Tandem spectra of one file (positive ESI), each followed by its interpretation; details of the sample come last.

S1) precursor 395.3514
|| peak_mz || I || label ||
|| 55.055 || 2 || C4H7+ ||
|| 57.034 || 2 || C3H5O+ ||
|| 57.071 || 9 || C4H9+ ||
|| 67.055 || 3 || C5H7+ ||
|| 69.071 || 8 || C5H9+ ||
|| 71.086 || 3 || C5H11+ ||
|| 81.071 || 8 || C6H9+ ||
|| 83.086 || 12 || C6H11+ ||
|| 85.102 || 2 || C6H13+ ||
|| 95.086 || 4 || C7H11+ ||
|| 97.102 || 9 || C7H13+ ||
|| 109.102 || 4 || C8H13+ ||
|| 111.117 || 4 || C8H15+ ||
|| 121.102 || 4 || C9H13+ ||
|| 395.352 || 100 || C25H47O3+ (precursor) ||
What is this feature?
Composition C25H47O3+; not identified further. Likely class: Fatty Acyls. RT = 1284 s

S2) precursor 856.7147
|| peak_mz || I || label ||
|| 60.082 || 3 ||  ||
|| 86.097 || 12 || C5H12N+ ||
|| 104.107 || 1 ||  ||
|| 125.000 || 6 || C2H6O4P+ ||
|| 184.073 || 100 ||  ||
|| 264.268 || 1 ||  ||
|| 838.716 || 1 ||  ||
|| 856.714 || 37 || C50H99NO7P+ (precursor) ||
Identity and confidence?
[M+H]+ of PC O-42:2, C50H98NO7P (rule-based lipid annotation). RT = 1276 s

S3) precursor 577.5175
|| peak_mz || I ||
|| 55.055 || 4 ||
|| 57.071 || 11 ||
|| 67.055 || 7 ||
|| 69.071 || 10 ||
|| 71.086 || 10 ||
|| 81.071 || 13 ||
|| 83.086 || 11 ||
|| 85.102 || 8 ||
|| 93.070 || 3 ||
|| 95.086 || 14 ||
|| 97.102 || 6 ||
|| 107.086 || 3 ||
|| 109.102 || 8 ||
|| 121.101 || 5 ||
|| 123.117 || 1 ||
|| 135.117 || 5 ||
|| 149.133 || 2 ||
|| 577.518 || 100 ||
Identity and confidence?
Not annotated. RT = 1270 s

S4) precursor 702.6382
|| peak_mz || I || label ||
|| 67.055 || 13 || C5H7+ ||
|| 69.071 || 7 || C5H9+ ||
|| 79.055 || 7 || C6H7+ ||
|| 81.071 || 16 || C6H9+ ||
|| 83.086 || 5 || C6H11+ ||
|| 91.055 || 4 || C7H7+ ||
|| 93.070 || 11 || C7H9+ ||
|| 95.086 || 16 || C7H11+ ||
|| 105.070 || 5 || C8H9+ ||
|| 107.086 || 7 || C8H11+ ||
|| 109.102 || 6 || C8H13+ ||
|| 119.086 || 5 || C9H11+ ||
|| 121.101 || 8 || C9H13+ ||
|| 135.117 || 4 || C10H15+ ||
|| 268.300 || 21 || C18H38N+ ||
|| 391.321 || 4 || C25H43O3+ ||
|| 417.336 || 100 || C27H45O3+ ||
|| 685.613 || 8 || C45H81O4+ (loss of NH3) ||
Annotation?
Tentative composition C45H84NO4+. RT = 1271 s

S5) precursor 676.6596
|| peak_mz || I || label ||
|| 67.055 || 5 || C5H7+ ||
|| 81.071 || 7 || C6H9+ ||
|| 82.066 || 4 || C5H8N+ ||
|| 93.070 || 4 ||  ||
|| 95.086 || 7 || C7H11+ ||
|| 109.102 || 4 ||  ||
|| 121.101 || 4 ||  ||
|| 252.269 || 6 ||  ||
|| 264.268 || 56 ||  ||
|| 268.300 || 5 ||  ||
|| 280.300 || 10 ||  ||
|| 282.279 || 7 || C18H36NO+ ||
|| 292.300 || 98 ||  ||
|| 310.310 || 12 ||  ||
|| 391.320 || 21 ||  ||
|| 640.639 || 4 ||  ||
|| 658.650 || 100 || C44H84NO2+ (loss of H2O) ||
|| 676.657 || 6 || C44H86NO3+ (precursor) ||
Best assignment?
Lipid: Cer 44:2;O2 (C44H85NO3, [M+H]+). RT = 1267 s

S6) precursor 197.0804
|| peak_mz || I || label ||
|| 50.988 || 5 ||  ||
|| 91.954 || 7 ||  ||
|| 151.076 || 26 || C9H11O2+ (loss of CH2O2) ||
|| 154.063 || 8 || C8H10O3+• ||
|| 169.086 || 15 || C9H13O3+ (loss of CO) ||
|| 182.057 || 11 || C9H10O4+• ||
|| 197.081 || 100 || C10H13O4+ (precursor) ||
Which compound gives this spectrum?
Composition C10H13O4+; not identified further. RT = 1281 s

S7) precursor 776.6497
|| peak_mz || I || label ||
|| 57.071 || 7 || C4H9+ ||
|| 67.055 || 9 || C5H7+ ||
|| 71.086 || 6 || C5H11+ ||
|| 79.055 || 6 || C6H7+ ||
|| 81.071 || 7 || C6H9+ ||
|| 83.086 || 5 || C6H11+ ||
|| 86.097 || 9 || C5H12N+ ||
|| 91.055 || 5 || C7H7+ ||
|| 93.071 || 6 || C7H9+ ||
|| 95.086 || 7 || C7H11+ ||
|| 184.073 || 100 ||  ||
|| 185.077 || 4 ||  ||
|| 294.316 || 5 || C20H40N+ ||
|| 385.274 || 15 ||  ||
|| 392.292 || 14 || C24H40O4+• ||
|| 635.633 || 7 ||  ||
|| 661.611 || 8 ||  ||
|| 776.649 || 30 || C44H91NO7P+ (precursor) ||
What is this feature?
Formula only (level 4): ion C44H91NO7P+; adduct uncertain. RT = 1272 s

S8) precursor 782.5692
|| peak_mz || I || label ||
|| 57.071 || 10 || C4H9+ ||
|| 67.055 || 7 || C5H7+ ||
|| 69.071 || 12 || C5H9+ ||
|| 70.979 || 20 ||  ||
|| 71.086 || 10 || C5H11+ ||
|| 81.070 || 17 || C6H9+ ||
|| 83.086 || 11 || C6H11+ ||
|| 86.097 || 15 || C5H12N+ ||
|| 95.086 || 15 || C7H11+ ||
|| 97.102 || 10 || C7H13+ ||
|| 125.000 || 7 ||  ||
|| 146.982 || 8 || C2H5NaO4P+ ||
|| 184.073 || 100 ||  ||
|| 185.077 || 10 ||  ||
|| 264.270 || 7 || C18H34N+ ||
|| 390.276 || 21 || C18H42NNaO4P+ ||
|| 395.352 || 21 ||  ||
|| 643.600 || 9 ||  ||
What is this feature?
Composition C42H82NNaO8P+; not identified further. Likely class: Glycerophospholipids. Another ion of the same compound would help confirm this. RT = 1264 s

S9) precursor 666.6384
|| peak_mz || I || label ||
|| 55.055 || 25 || C4H7+ ||
|| 57.071 || 50 || C4H9+ ||
|| 69.071 || 56 || C5H9+ ||
|| 70.954 || 42 ||  ||
|| 71.086 || 36 || C5H11+ ||
|| 81.071 || 42 || C6H9+ ||
|| 83.086 || 53 || C6H11+ ||
|| 95.086 || 44 || C7H11+ ||
|| 97.102 || 56 || C7H13+ ||
|| 109.102 || 28 || C8H13+ ||
|| 111.117 || 24 || C8H15+ ||
|| 339.287 || 23 ||  ||
|| 367.320 || 28 ||  ||
|| 381.336 || 72 || C24H45O3+ ||
|| 551.506 || 30 || C35H67O4+ (loss of C7H17N) ||
|| 631.602 || 100 || C42H79O3+ (loss of H2O + NH3) ||
|| 648.612 || 46 ||  ||
|| 649.614 || 56 || C42H81O4+ (loss of NH3) ||
What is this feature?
Composition C42H84NO4+; not identified further. RT = 1274 s

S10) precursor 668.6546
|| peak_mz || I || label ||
|| 57.071 || 7 || C4H9+ ||
|| 60.045 || 16 || C2H6NO+ ||
|| 67.055 || 7 || C5H7+ ||
|| 69.071 || 8 || C5H9+ ||
|| 71.086 || 6 || C5H11+ ||
|| 81.071 || 12 || C6H9+ ||
|| 83.086 || 10 || C6H11+ ||
|| 95.086 || 12 || C7H11+ ||
|| 97.102 || 9 || C7H13+ ||
|| 109.102 || 8 || C8H13+ ||
|| 254.284 || 5 || C17H36N+ ||
|| 266.284 || 28 || C18H36N+ ||
|| 284.295 || 26 || C18H38NO+ ||
|| 341.305 || 8 || C21H41O3+ ||
|| 367.321 || 7 || C23H43O3+ ||
|| 633.581 || 8 ||  ||
|| 650.646 || 17 || C42H84NO3+ (loss of H2O) ||
|| 668.655 || 100 || C42H86NO4+ (precursor) ||
Identity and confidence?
C42H86NO4+; most likely C42H85NO4 as [M+H]+. No structure assigned. Likely class: Sphingolipids. RT = 1268 s

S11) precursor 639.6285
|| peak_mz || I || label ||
|| 57.034 || 14 || C3H5O+ ||
|| 57.071 || 33 || C4H9+ ||
|| 67.055 || 3 ||  ||
|| 71.067 || 16 ||  ||
|| 71.071 || 14 ||  ||
|| 71.086 || 33 || C5H11+ ||
|| 75.045 || 6 || C3H7O2+ ||
|| 81.071 || 4 || C6H9+ ||
|| 83.086 || 5 || C6H11+ ||
|| 85.102 || 22 || C6H13+ ||
|| 95.086 || 10 || C7H11+ ||
|| 97.102 || 4 ||  ||
|| 109.102 || 3 ||  ||
|| 313.275 || 3 ||  ||
|| 369.336 || 5 ||  ||
|| 397.367 || 93 ||  ||
|| 621.618 || 100 || C41H81O3+ (loss of H2O) ||
|| 639.635 || 5 || C41H83O4+ (precursor) ||
Annotation?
Composition C41H83O4+; not identified further. Likely class: Glycerolipids. RT = 1262 s

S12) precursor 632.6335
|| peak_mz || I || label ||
|| 56.050 || 2 ||  ||
|| 60.045 || 1 ||  ||
|| 67.055 || 2 ||  ||
|| 79.055 || 1 ||  ||
|| 81.070 || 2 ||  ||
|| 82.066 || 4 ||  ||
|| 83.086 || 1 ||  ||
|| 93.070 || 1 ||  ||
|| 95.086 || 3 ||  ||
|| 109.102 || 2 ||  ||
|| 121.101 || 1 ||  ||
|| 252.268 || 11 ||  ||
|| 264.269 || 100 || C18H34N+ ||
|| 282.279 || 13 ||  ||
|| 292.299 || 10 ||  ||
|| 368.389 || 1 ||  ||
|| 614.623 || 3 ||  ||
|| 632.634 || 76 || C42H82NO2+ (precursor) ||
Identity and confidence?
Composition C42H82NO2+; not identified further. Likely class: Sphingolipids. RT = 1268 s

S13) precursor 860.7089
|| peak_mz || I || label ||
|| 60.082 || 3 ||  ||
|| 71.074 || 1 ||  ||
|| 86.097 || 13 || C5H12N+ ||
|| 87.100 || 2 ||  ||
|| 104.108 || 1 ||  ||
|| 125.000 || 7 || C2H6O4P+ ||
|| 184.073 || 100 ||  ||
|| 185.077 || 12 ||  ||
|| 186.078 || 1 ||  ||
Annotation?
Fragments are those of a phosphatidylcholine. Mass fits PC 41:0, C49H98NO8P, as [M+H]+. RT = 1281 s

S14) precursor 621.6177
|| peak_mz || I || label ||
|| 57.034 || 16 || C3H5O+ ||
|| 57.071 || 31 || C4H9+ ||
|| 68.045 || 1 ||  ||
|| 71.086 || 27 || C5H11+ ||
|| 81.071 || 1 ||  ||
|| 85.102 || 16 || C6H13+ ||
|| 95.086 || 2 || C7H11+ ||
|| 372.790 || 1 ||  ||
|| 621.618 || 100 || C41H81O3+ (precursor) ||
Which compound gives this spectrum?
Composition C41H81O3+; not identified further. Another ion of the same compound would help confirm this. Possibly an in-source product of S11. RT = 1263 s

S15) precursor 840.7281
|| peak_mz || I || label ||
|| 67.055 || 2 ||  ||
|| 81.071 || 2 ||  ||
|| 82.066 || 2 ||  ||
|| 95.086 || 3 ||  ||
|| 109.102 || 1 ||  ||
|| 252.269 || 12 ||  ||
|| 264.269 || 100 || C18H34N+ ||
|| 280.300 || 1 ||  ||
|| 282.279 || 11 || C18H36NO+ ||
|| 292.300 || 11 ||  ||
|| 310.310 || 1 ||  ||
|| 396.420 || 2 ||  ||
|| 642.658 || 2 ||  ||
|| 655.566 || 3 ||  ||
|| 660.665 || 17 || C44H86NO2+ (loss of C6H12O6) ||
|| 678.677 || 6 || C44H88NO3+ (loss of C6H10O5) ||
|| 822.718 || 40 || C50H96NO7+ (loss of H2O) ||
|| 840.730 || 5 || C50H98NO8+ (precursor) ||
What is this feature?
Head-group and chain ions give hexosylceramide: HexCer 18:1;O2/26:0, C50H97NO8, [M+H]+. Double-bond positions are not determined. RT = 1265 s

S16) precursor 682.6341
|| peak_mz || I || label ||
|| 57.071 || 35 || C4H9+ ||
|| 69.071 || 22 || C5H9+ ||
|| 71.086 || 31 || C5H11+ ||
|| 81.071 || 24 || C6H9+ ||
|| 83.086 || 30 || C6H11+ ||
|| 85.102 || 20 || C6H13+ ||
|| 95.086 || 38 || C7H11+ ||
|| 97.102 || 19 || C7H13+ ||
|| 109.102 || 20 || C8H13+ ||
|| 313.274 || 81 || C19H37O3+ ||
|| 339.289 || 18 ||  ||
|| 341.306 || 37 || C21H41O3+ ||
|| 355.321 || 18 || C22H43O3+ ||
|| 367.321 || 17 || C23H43O3+ ||
|| 381.336 || 32 || C24H45O3+ ||
|| 383.353 || 21 || C24H47O3+ ||
|| 409.367 || 56 ||  ||
|| 647.597 || 100 || C42H79O4+ (loss of H2O + NH3) ||
Identity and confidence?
diacylglycerol; DG 39:1; C42H80O5; [M+NH4]+. RT = 1271 s

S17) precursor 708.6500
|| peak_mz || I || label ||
|| 57.071 || 18 || C4H9+ ||
|| 59.061 || 12 ||  ||
|| 67.055 || 11 || C5H7+ ||
|| 69.071 || 28 || C5H9+ ||
|| 71.087 || 16 || C5H11+ ||
|| 81.071 || 24 || C6H9+ ||
|| 83.086 || 29 || C6H11+ ||
|| 95.086 || 29 || C7H11+ ||
|| 97.102 || 26 || C7H13+ ||
|| 109.102 || 16 || C8H13+ ||
|| 111.118 || 7 || C8H15+ ||
|| 121.102 || 15 || C9H13+ ||
|| 135.117 || 6 || C10H15+ ||
|| 339.289 || 100 || C21H39O3+ ||
|| 409.367 || 92 ||  ||
|| 673.612 || 69 ||  ||
|| 691.615 || 7 ||  ||
|| 708.651 || 20 || C44H86NO5+ (precursor) ||
Identity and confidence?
[M+NH4]+ of DG 18:1_23:1, C44H82O5 (rule-based lipid annotation). RT = 1271 s

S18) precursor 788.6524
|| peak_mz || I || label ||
|| 57.071 || 16 || C4H9+ ||
|| 67.055 || 5 || C5H7+ ||
|| 69.071 || 6 || C5H9+ ||
|| 71.086 || 15 || C5H11+ ||
|| 81.070 || 8 || C6H9+ ||
|| 83.086 || 7 || C6H11+ ||
|| 85.102 || 10 || C6H13+ ||
|| 86.097 || 13 || C5H12N+ ||
|| 95.086 || 11 || C7H11+ ||
|| 97.102 || 6 || C7H13+ ||
|| 109.101 || 6 || C8H13+ ||
|| 125.000 || 6 || C2H6O4P+ ||
|| 184.073 || 100 ||  ||
|| 369.336 || 13 ||  ||
|| 392.292 || 16 ||  ||
|| 397.367 || 17 ||  ||
|| 420.323 || 11 ||  ||
|| 647.633 || 7 ||  ||
What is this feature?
Composition C45H91NO7P+; not identified further. Likely class: Glycerophospholipids. RT = 1276 s

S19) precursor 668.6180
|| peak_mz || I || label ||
|| 57.071 || 36 || C4H9+ ||
|| 60.045 || 26 ||  ||
|| 71.086 || 31 || C5H11+ ||
|| 81.071 || 38 || C6H9+ ||
|| 83.086 || 35 || C6H11+ ||
|| 95.086 || 44 || C7H11+ ||
|| 97.102 || 29 || C7H13+ ||
|| 109.102 || 28 || C8H13+ ||
|| 266.284 || 36 || C18H36N+ ||
|| 284.295 || 36 ||  ||
|| 311.258 || 33 ||  ||
|| 339.289 || 32 || C21H39O3+ ||
|| 341.305 || 69 || C21H41O3+ ||
|| 367.321 || 63 || C23H43O3+ ||
|| 369.336 || 36 || C23H45O3+ ||
|| 397.368 || 50 || C25H49O3+ ||
|| 633.582 || 100 || C41H77O4+ (loss of H2O + NH3) ||
|| 650.642 || 27 ||  ||
Identity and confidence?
Composition C41H82NO5+; not identified further. Likely class: Glycerolipids. RT = 1265 s

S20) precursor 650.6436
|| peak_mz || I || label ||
|| 56.050 || 2 ||  ||
|| 67.055 || 2 ||  ||
|| 69.071 || 2 ||  ||
|| 81.071 || 3 ||  ||
|| 82.066 || 3 ||  ||
|| 83.086 || 2 ||  ||
|| 95.086 || 3 ||  ||
|| 109.101 || 2 ||  ||
|| 121.101 || 2 ||  ||
|| 252.268 || 11 ||  ||
|| 264.269 || 100 || C18H34N+ ||
|| 282.279 || 13 || C18H36NO+ ||
|| 292.300 || 16 ||  ||
|| 310.311 || 2 ||  ||
|| 365.305 || 3 ||  ||
|| 614.624 || 4 ||  ||
|| 632.634 || 88 || C42H82NO2+ (loss of H2O) ||
|| 650.644 || 6 || C42H84NO3+ (precursor) ||
Best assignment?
Lipid: Cer 18:1;O2/24:0 (C42H83NO3, [M+H]+). RT = 1267 s

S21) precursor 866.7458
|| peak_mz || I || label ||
|| 67.055 || 5 || C5H7+ ||
|| 81.071 || 7 || C6H9+ ||
|| 86.097 || 5 ||  ||
|| 91.058 || 6 ||  ||
|| 93.071 || 5 || C7H9+ ||
|| 95.086 || 7 || C7H11+ ||
|| 146.982 || 6 ||  ||
|| 184.073 || 27 ||  ||
|| 252.269 || 10 || C17H34N+ ||
|| 264.269 || 100 || C18H34N+ ||
|| 280.302 || 5 || C19H38N+ ||
|| 282.279 || 12 || C18H36NO+ ||
|| 292.300 || 51 ||  ||
|| 320.332 || 26 || C22H42N+ ||
|| 681.579 || 5 ||  ||
|| 686.680 || 29 ||  ||
|| 704.694 || 9 || C46H90NO3+ (loss of C6H10O5) ||
|| 848.729 || 78 ||  ||
Annotation?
[M+H]+ of HexCer 46:2;O2, C52H99NO8 (rule-based lipid annotation). RT = 1262 s

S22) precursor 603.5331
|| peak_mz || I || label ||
|| 55.055 || 8 || C4H7+ ||
|| 57.071 || 4 || C4H9+ ||
|| 67.055 || 14 || C5H7+ ||
|| 69.071 || 17 || C5H9+ ||
|| 79.055 || 4 || C6H7+ ||
|| 81.071 || 16 || C6H9+ ||
|| 83.086 || 15 || C6H11+ ||
|| 93.070 || 6 || C7H9+ ||
|| 95.086 || 19 || C7H11+ ||
|| 97.102 || 10 || C7H13+ ||
|| 107.086 || 5 || C8H11+ ||
|| 109.102 || 8 || C8H13+ ||
|| 111.117 || 4 || C8H15+ ||
|| 121.101 || 9 || C9H13+ ||
|| 135.117 || 8 || C10H15+ ||
|| 252.269 || 6 ||  ||
|| 253.272 || 5 ||  ||
|| 603.535 || 100 || C39H71O4+ (precursor) ||
Identity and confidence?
C39H71O4+; most likely C39H72O5 as [M+H-H2O]+. No structure assigned. Likely class: Glycerolipids. RT = 1269 s

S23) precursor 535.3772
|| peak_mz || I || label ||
|| 81.071 || 7 || C6H9+ ||
|| 93.070 || 4 || C7H9+ ||
|| 95.086 || 9 || C7H11+ ||
|| 107.086 || 6 || C8H11+ ||
|| 109.102 || 6 || C8H13+ ||
|| 119.086 || 4 || C9H11+ ||
|| 121.101 || 5 || C9H13+ ||
|| 123.117 || 4 || C9H15+ ||
|| 133.101 || 4 || C10H13+ ||
|| 135.117 || 4 || C10H15+ ||
|| 147.117 || 4 || C11H15+ ||
|| 149.133 || 4 || C11H17+ ||
|| 161.133 || 5 || C12H17+ ||
|| 175.148 || 3 || C13H19+ ||
|| 189.164 || 3 || C14H21+ ||
|| 197.081 || 71 || C10H13O4+ ||
|| 237.112 || 4 || C13H17O4+ ||
|| 535.378 || 100 || C35H51O4+ (precursor) ||
Best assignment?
Tentative composition C35H51O4+. RT = 1283 s

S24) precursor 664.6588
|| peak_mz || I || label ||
|| 57.071 || 2 ||  ||
|| 67.055 || 2 ||  ||
|| 69.071 || 2 ||  ||
|| 70.970 || 3 ||  ||
|| 81.070 || 3 ||  ||
|| 82.066 || 4 ||  ||
|| 95.086 || 3 ||  ||
|| 252.268 || 4 ||  ||
|| 264.269 || 39 || C18H34N+ ||
|| 280.300 || 10 || C19H38N+ ||
|| 282.279 || 5 ||  ||
|| 292.300 || 86 ||  ||
|| 310.310 || 10 ||  ||
|| 439.205 || 2 ||  ||
|| 440.206 || 3 ||  ||
|| 496.269 || 6 ||  ||
|| 628.636 || 3 ||  ||
|| 646.650 || 100 || C43H84NO2+ (loss of H2O) ||
Best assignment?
Fragments are those of a ceramide. Mass fits Cer 43:1;O2, C43H85NO3, as [M+H]+. Only the total of carbons and double bonds is known. RT = 1284 s

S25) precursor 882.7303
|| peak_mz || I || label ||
|| 71.074 || 1 ||  ||
|| 86.097 || 13 || C5H12N+ ||
|| 104.108 || 1 ||  ||
|| 125.000 || 6 || C2H6O4P+ ||
|| 184.073 || 100 ||  ||
|| 882.731 || 42 || C52H101NO7P+ (precursor) ||
Best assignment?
Lipid: PC O-44:3 (C52H100NO7P, [M+H]+). RT = 1279 s

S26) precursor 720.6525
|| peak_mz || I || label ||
|| 57.071 || 20 || C4H9+ ||
|| 67.055 || 16 || C5H7+ ||
|| 69.071 || 16 || C5H9+ ||
|| 71.086 || 18 || C5H11+ ||
|| 81.071 || 25 || C6H9+ ||
|| 83.086 || 20 || C6H11+ ||
|| 85.102 || 11 || C6H13+ ||
|| 95.086 || 34 || C7H11+ ||
|| 97.102 || 16 || C7H13+ ||
|| 109.102 || 19 || C8H13+ ||
|| 121.102 || 12 || C9H13+ ||
|| 135.117 || 9 || C10H15+ ||
|| 184.073 || 71 ||  ||
|| 341.305 || 37 || C21H41O3+ ||
|| 419.352 || 24 ||  ||
|| 605.548 || 100 ||  ||
|| 685.613 || 14 || C45H81O4+ (loss of H2O + NH3) ||
|| 703.625 || 23 || C45H83O5+ (loss of NH3) ||
Which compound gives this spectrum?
[M+NH4]+ of DG 18:0_24:3, C45H82O5 (rule-based lipid annotation). RT = 1271 s

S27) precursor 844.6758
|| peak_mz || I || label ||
|| 60.082 || 2 ||  ||
|| 67.055 || 2 ||  ||
|| 69.071 || 2 ||  ||
|| 81.071 || 5 || C6H9+ ||
|| 83.086 || 2 ||  ||
|| 86.097 || 13 || C5H12N+ ||
|| 95.086 || 4 || C7H11+ ||
|| 107.086 || 2 ||  ||
|| 109.102 || 3 ||  ||
|| 121.101 || 2 ||  ||
|| 123.117 || 2 ||  ||
|| 125.000 || 6 || C2H6O4P+ ||
|| 135.117 || 2 ||  ||
|| 149.133 || 2 ||  ||
|| 183.065 || 7 || C9H11O4+ ||
|| 184.073 || 100 ||  ||
|| 659.597 || 5 || C43H79O4+ (loss of C5H16NO4P) ||
|| 844.688 || 31 || C48H95NO8P+ (precursor) ||
What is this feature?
PC 40:1, C48H94NO8P, [M+H]+; phosphatidylcholine by its class-specific fragments. RT = 1284 s

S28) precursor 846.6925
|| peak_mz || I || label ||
|| 60.082 || 3 ||  ||
|| 86.097 || 12 || C5H12N+ ||
|| 95.086 || 1 ||  ||
|| 104.107 || 1 ||  ||
|| 125.000 || 6 || C2H6O4P+ ||
|| 184.073 || 100 ||  ||
|| 185.077 || 2 ||  ||
|| 661.613 || 3 ||  ||
|| 846.696 || 36 || C48H97NO8P+ (precursor) ||
Best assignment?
PC 40:0, C48H96NO8P, [M+H]+; phosphatidylcholine by its class-specific fragments. RT = 1282 s

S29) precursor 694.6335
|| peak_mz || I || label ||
|| 57.071 || 34 || C4H9+ ||
|| 67.055 || 25 || C5H7+ ||
|| 69.071 || 22 || C5H9+ ||
|| 71.086 || 31 || C5H11+ ||
|| 81.071 || 44 || C6H9+ ||
|| 83.086 || 28 || C6H11+ ||
|| 85.102 || 19 || C6H13+ ||
|| 95.086 || 52 || C7H11+ ||
|| 97.102 || 24 || C7H13+ ||
|| 109.102 || 32 || C8H13+ ||
|| 337.273 || 82 ||  ||
|| 341.305 || 44 ||  ||
|| 365.305 || 20 || C23H41O3+ ||
|| 369.336 || 26 || C23H45O3+ ||
|| 393.336 || 28 || C25H45O3+ ||
|| 397.368 || 90 || C25H49O3+ ||
|| 659.597 || 100 || C43H79O4+ (loss of H2O + NH3) ||
|| 694.635 || 25 || C43H84NO5+ (precursor) ||
What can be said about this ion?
Fragments are those of a diacylglycerol. Mass fits DG 40:2, C43H80O5, as [M+NH4]+. RT = 1266 s

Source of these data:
Organism or sample type: Mus musculus
Mass spectrometer: Q Exactive
Preparation in this study: Mouse whole brain chloroform lipid extract diluted 3x; reverse phase LC, Q Exactive, positive electrospray, MS/MS with inclusion list at several collision energies.
Extract: chloroform lipid extract, 3x diluted
Material: whole brain
Genotype: wild type
Method: reverse phase LC, Q Exactive, positive mode
Study: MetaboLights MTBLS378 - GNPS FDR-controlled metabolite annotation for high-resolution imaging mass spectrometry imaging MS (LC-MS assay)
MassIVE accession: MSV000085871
